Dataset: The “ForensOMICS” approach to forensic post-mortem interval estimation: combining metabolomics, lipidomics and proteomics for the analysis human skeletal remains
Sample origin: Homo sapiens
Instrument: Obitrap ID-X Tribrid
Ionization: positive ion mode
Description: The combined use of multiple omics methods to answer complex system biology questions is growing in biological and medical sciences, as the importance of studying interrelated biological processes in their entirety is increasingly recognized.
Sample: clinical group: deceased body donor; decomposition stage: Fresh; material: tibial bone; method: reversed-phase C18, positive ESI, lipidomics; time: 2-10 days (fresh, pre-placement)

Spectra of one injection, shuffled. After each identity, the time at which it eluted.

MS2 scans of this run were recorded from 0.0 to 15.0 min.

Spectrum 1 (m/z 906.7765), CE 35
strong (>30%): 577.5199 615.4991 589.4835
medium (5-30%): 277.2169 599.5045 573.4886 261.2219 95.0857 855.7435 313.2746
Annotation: [M+NH4]+ of C55H100O8. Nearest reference: TG 52:3;O2; the fit is partial. RT 10.44 min.
Peaks:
- 261.2219: C18H29O+
- 277.2169: C18H29O2+
- 313.2746: C19H37O3+
- 573.4886: C37H65O4+
- 577.5199: C37H69O4+
- 589.4835: C37H65O5+

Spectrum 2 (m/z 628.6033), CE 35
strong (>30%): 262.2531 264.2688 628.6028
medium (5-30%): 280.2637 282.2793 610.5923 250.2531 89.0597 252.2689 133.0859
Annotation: Ion formula C42H78NO2+; adduct and structure open. (p = 0.99). RT 9.32 min.
Peaks:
- 250.2531: C17H32N+
- 252.2689: C17H34N+
- 262.2531: C18H32N+
- 264.2688: C18H34N+
- 280.2637: C18H34NO+
- 282.2793: C18H36NO+
- 610.5923: C42H76NO+ (H2O lost)
- 628.6028: precursor

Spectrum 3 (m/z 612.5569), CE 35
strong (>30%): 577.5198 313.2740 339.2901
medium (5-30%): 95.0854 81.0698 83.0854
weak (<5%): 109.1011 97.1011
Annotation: [M+NH4]+ of DG 16:0_18:1, C37H70O5 (rule-based lipid annotation). RT 9.13 min.
Peaks:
- 81.0698: C6H9+
- 83.0854: C6H11+
- 95.0854: C7H11+
- 97.1011: C7H13+
- 109.1011: C8H13+
- 313.2740: C19H37O3+
- 339.2901: C21H39O3+
- 577.5198: C37H69O4+ (H2O + NH3 lost)

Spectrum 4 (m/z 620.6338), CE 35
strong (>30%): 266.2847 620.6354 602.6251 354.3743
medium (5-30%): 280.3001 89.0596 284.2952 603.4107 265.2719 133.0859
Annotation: Ion formula C41H82NO2+; adduct and structure open. Likely class: Sphingolipids. (p = 0.98). RT 10.16 min.
Peaks:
- 266.2847: C18H36N+
- 280.3001: C19H38N+
- 284.2952: C18H38NO+
- 354.3743: C23H48NO+
- 602.6251: C41H80NO+ (H2O lost)
- 620.6354: precursor

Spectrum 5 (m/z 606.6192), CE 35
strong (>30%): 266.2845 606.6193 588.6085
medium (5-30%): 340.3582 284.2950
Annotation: Ion formula C40H80NO2+; adduct and structure open. (p = 1.00). RT 9.87 min.
Possible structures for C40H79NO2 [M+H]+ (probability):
- 0.43 N-[(E,2S,3R)-3-hydroxyoctadec-4-en-2-yl]docosanamide, CCCCCCCCCCCCCC=CC(O)C(C)NC(=O)CCCCCCCCCCCCCCCCCCCCC
- 0.03 CCCCCCCCCCCCCC=CC(O)CCNC(=O)CCCCCCCCCCCCCCCCCCCCC (in silico)
- 0.03 CCCCCCCCCCCCCC=CCC(CO)NC(=O)CCCCCCCCCCCCCCCCCCCCC (in silico)
- 0.51 none of these
Peaks:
- 266.2845: C18H36N+
- 284.2950: C18H38NO+
- 340.3582: C22H46NO+
- 588.6085: C40H78NO+ (H2O lost)
- 606.6193: precursor

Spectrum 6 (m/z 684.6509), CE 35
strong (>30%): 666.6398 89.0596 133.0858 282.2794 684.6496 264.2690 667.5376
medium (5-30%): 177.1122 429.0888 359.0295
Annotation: Lipid Cer 42:0;O4 (C42H85NO5, [M+H]+); chains and positions are not fixed. (p = 0.91). RT 9.91 min.
Peaks:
- 264.2690: C18H34N+
- 282.2794: C18H36NO+
- 666.6398: C42H84NO4+ (H2O lost)
- 684.6496: precursor

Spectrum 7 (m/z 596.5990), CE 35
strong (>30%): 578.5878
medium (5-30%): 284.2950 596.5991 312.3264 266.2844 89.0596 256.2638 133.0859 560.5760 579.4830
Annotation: Cer 38:0;O2, C38H77NO3, [M+H]+ (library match). RT 9.56 min.
Peaks:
- 256.2638: C16H34NO+
- 266.2844: C18H36N+
- 284.2950: C18H38NO+
- 312.3264: C20H42NO+
- 560.5760: C38H74NO+ (2 H2O lost)
- 578.5878: C38H76NO2+ (H2O lost)
- 596.5991: precursor

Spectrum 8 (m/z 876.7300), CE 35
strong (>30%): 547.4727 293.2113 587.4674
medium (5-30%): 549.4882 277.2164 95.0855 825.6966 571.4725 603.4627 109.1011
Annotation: Best ion formula, uncertain: C53H98NO8+. RT 9.55 min.
Peaks:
- 95.0855: C7H11+
- 109.1011: C8H13+
- 277.2164: C18H29O2+
- 293.2113: C18H29O3+
- 547.4727: C35H63O4+
- 549.4882: C35H65O4+
- 571.4725: C37H63O4+
- 587.4674: C37H63O5+
- 603.4627: C37H63O6+

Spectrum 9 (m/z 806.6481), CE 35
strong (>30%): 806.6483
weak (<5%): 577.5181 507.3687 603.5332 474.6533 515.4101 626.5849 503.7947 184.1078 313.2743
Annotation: Lipid HexCer 40:1;O2 (C46H89NO8, [M+Na]+); chains and positions are not fixed. Another ion of the same compound would help confirm this. (p = 0.91). RT 9.24 min.
Peaks:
- 313.2743: C19H37O3+
- 626.5849: C40H77NNaO2+
- 806.6483: precursor

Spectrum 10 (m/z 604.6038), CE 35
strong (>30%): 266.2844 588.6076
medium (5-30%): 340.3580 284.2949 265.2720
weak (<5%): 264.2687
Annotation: Ion formula C40H78NO2+; adduct and structure open. (p = 0.93). RT 9.92 min.
Peaks:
- 264.2687: C18H34N+
- 266.2844: C18H36N+
- 284.2949: C18H38NO+
- 340.3580: C22H46NO+

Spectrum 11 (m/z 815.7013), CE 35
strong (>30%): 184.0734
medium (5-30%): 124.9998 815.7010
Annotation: SM 42:1;O2, C47H95N2O6P, [M+H]+; sphingomyelin by its class-specific fragments. RT 9.20 min.
Peaks:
- 124.9998: C2H6O4P+
- 184.0734: C5H15NO4P+
- 815.7010: precursor

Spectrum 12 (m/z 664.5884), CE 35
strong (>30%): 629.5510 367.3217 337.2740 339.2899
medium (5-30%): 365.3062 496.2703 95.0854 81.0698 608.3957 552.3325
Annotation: [M+NH4]+ of DG 38:3, C41H74O5 (rule-based lipid annotation). RT 9.27 min.
Peaks:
- 81.0698: C6H9+
- 95.0854: C7H11+
- 337.2740: C21H37O3+
- 339.2899: C21H39O3+
- 365.3062: C23H41O3+
- 367.3217: C23H43O3+
- 629.5510: C41H73O4+ (H2O + NH3 lost)

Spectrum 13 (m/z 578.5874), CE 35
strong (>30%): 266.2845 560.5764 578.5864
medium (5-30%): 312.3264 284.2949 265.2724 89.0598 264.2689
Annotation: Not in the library, but it fragments like Cer 38:0;O2 offset by -18.0106 = -H2O. That gives C38H76NO2+. The formula is firmer than the structure. RT 9.30 min.
Peaks:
- 266.2845: C18H36N+
- 284.2949: C18H38NO+
- 312.3264: C20H42NO+
- 560.5764: C38H74NO+ (H2O lost)
- 578.5864: precursor

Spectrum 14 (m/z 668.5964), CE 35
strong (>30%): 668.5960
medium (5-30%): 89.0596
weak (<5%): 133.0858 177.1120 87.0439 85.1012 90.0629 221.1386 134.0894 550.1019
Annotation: Lipid Cer 42:3;O2 (C42H79NO3, [M+Na]+); chains and positions are not fixed. Another ion of the same compound would help confirm this. (p = 0.92). RT 9.40 min.
Peaks:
- 85.1012: C6H13+
- 87.0439: C4H7O2+
- 668.5960: precursor

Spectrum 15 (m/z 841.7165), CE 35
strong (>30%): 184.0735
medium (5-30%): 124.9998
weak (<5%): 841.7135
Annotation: Lipid SM 44:2;O2 (C49H97N2O6P, [M+H]+); chains and positions are not fixed. (p = 1.00). RT 9.59 min.
Peaks:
- 124.9998: C2H6O4P+
- 184.0735: C5H15NO4P+
- 841.7135: precursor

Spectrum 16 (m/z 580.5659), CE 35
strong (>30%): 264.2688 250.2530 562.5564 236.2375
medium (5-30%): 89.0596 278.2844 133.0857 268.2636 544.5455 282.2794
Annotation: C37H74NO3+; most likely C37H73NO3 as [M+H]+. No structure assigned. (p = 0.98). RT 8.98 min.
Peaks:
- 236.2375: C16H30N+
- 250.2530: C17H32N+
- 264.2688: C18H34N+
- 268.2636: C17H34NO+
- 278.2844: C19H36N+
- 282.2794: C18H36NO+
- 544.5455: C37H70NO+ (2 H2O lost)
- 562.5564: C37H72NO2+ (H2O lost)

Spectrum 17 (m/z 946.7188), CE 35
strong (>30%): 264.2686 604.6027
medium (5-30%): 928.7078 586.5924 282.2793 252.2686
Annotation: C52H100NO13+; most likely C52H99NO13 as [M+H]+. No structure assigned. Likely class: Sphingolipids. (p = 1.00). RT 8.94 min.
Peaks:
- 252.2686: C17H34N+
- 264.2686: C18H34N+
- 282.2793: C18H36NO+
- 586.5924: C40H76NO+
- 604.6027: C40H78NO2+
- 928.7078: C52H98NO12+ (H2O lost)

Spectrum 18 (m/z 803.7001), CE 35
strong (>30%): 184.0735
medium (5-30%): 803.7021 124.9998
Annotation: C46H96N2O6P+; most likely C46H95N2O6P as [M+H]+. No structure assigned. (p = 1.00). RT 9.56 min.
Peaks:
- 124.9998: C2H6O4P+
- 184.0735: C5H15NO4P+
- 803.7021: precursor

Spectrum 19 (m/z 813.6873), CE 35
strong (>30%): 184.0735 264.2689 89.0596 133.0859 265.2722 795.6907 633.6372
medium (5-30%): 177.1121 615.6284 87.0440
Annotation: Level 3: SM 42:2;O2 | C47H93N2O6P | [M+H]+. RT 9.79 min.
Peaks:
- 87.0440: C4H7O2+
- 184.0735: C5H15NO4P+
- 264.2689: C18H34N+

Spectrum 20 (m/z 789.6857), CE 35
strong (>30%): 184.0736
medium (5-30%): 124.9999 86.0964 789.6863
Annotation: C45H94N2O6P+; most likely C45H93N2O6P as [M+H]+. No structure assigned. (p = 0.97). RT 9.24 min.
Peaks:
- 86.0964: C5H12N+
- 124.9999: C2H6O4P+
- 184.0736: C5H15NO4P+
- 789.6863: precursor

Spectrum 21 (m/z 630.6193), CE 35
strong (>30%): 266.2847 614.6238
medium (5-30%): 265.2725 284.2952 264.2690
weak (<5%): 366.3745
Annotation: Ion formula C42H80NO2+; adduct and structure open. (p = 0.94). RT 9.87 min.
Peaks:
- 264.2690: C18H34N+
- 266.2847: C18H36N+
- 284.2952: C18H38NO+

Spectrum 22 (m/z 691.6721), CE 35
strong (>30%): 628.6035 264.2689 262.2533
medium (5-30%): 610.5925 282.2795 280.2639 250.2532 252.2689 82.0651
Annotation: C44H87N2O3+; most likely C44H83NO3 as [M+NH4]+. No structure assigned. (p = 0.94). RT 9.36 min.
Peaks:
- 82.0651: C5H8N+
- 250.2532: C17H32N+
- 252.2689: C17H34N+
- 262.2533: C18H32N+
- 264.2689: C18H34N+
- 280.2639: C18H34NO+
- 282.2795: C18H36NO+
- 610.5925: C42H76NO+ (C2H11NO2 lost)
- 628.6035: C42H78NO2+ (C2H9NO lost)

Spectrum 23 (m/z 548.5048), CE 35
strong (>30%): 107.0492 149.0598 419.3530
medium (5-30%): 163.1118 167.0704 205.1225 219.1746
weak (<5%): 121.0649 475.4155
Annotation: Ion formula C35H66NO3+; adduct and structure open. (p = 0.99). RT 9.12 min.
Peaks:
- 107.0492: C7H7O+
- 121.0649: C8H9O+
- 149.0598: C9H9O2+
- 163.1118: C11H15O+
- 167.0704: C9H11O3+
- 205.1225: C13H17O2+
- 219.1746: C15H23O+
- 419.3530: C27H47O3+
- 475.4155: C31H55O3+ (C4H11N lost)

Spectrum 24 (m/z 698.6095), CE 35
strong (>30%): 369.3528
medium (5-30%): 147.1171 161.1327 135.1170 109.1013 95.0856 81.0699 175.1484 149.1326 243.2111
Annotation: C45H80NO4+; most likely C45H76O4 as [M+NH4]+. No structure assigned. (p = 0.81). RT 9.83 min.
Peaks:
- 81.0699: C6H9+
- 95.0856: C7H11+
- 109.1013: C8H13+
- 135.1170: C10H15+
- 147.1171: C11H15+
- 149.1326: C11H17+
- 161.1327: C12H17+
- 175.1484: C13H19+
- 243.2111: C18H27+
- 369.3528: C27H45+

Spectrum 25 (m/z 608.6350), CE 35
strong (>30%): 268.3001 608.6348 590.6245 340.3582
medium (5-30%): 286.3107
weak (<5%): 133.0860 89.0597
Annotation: C40H82NO2+; most likely C40H81NO2 as [M+H]+. No structure assigned. (p = 0.83). RT 10.41 min.
Possible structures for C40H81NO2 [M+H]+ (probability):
- 0.30 N-[(2S,3R)-3-hydroxyoctadecan-2-yl]docosanamide, CCCCCCCCCCCCCCCCCCCCCC(=O)NC(C)C(O)CCCCCCCCCCCCCCC
- 0.70 none of these
Peaks:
- 268.3001: C18H38N+
- 286.3107: C18H40NO+
- 340.3582: C22H46NO+
- 590.6245: C40H80NO+ (H2O lost)
- 608.6348: precursor

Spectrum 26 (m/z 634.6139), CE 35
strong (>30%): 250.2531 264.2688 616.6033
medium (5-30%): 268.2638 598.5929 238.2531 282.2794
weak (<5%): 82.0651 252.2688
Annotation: Cer 41:2;O2, C41H79NO3, [M+H]+; ceramide by its class-specific fragments. RT 9.57 min.
Peaks:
- 82.0651: C5H8N+
- 238.2531: C16H32N+
- 250.2531: C17H32N+
- 252.2688: C17H34N+
- 264.2688: C18H34N+
- 268.2638: C17H34NO+
- 282.2794: C18H36NO+
- 598.5929: C41H76NO+ (2 H2O lost)
- 616.6033: C41H78NO2+ (H2O lost)
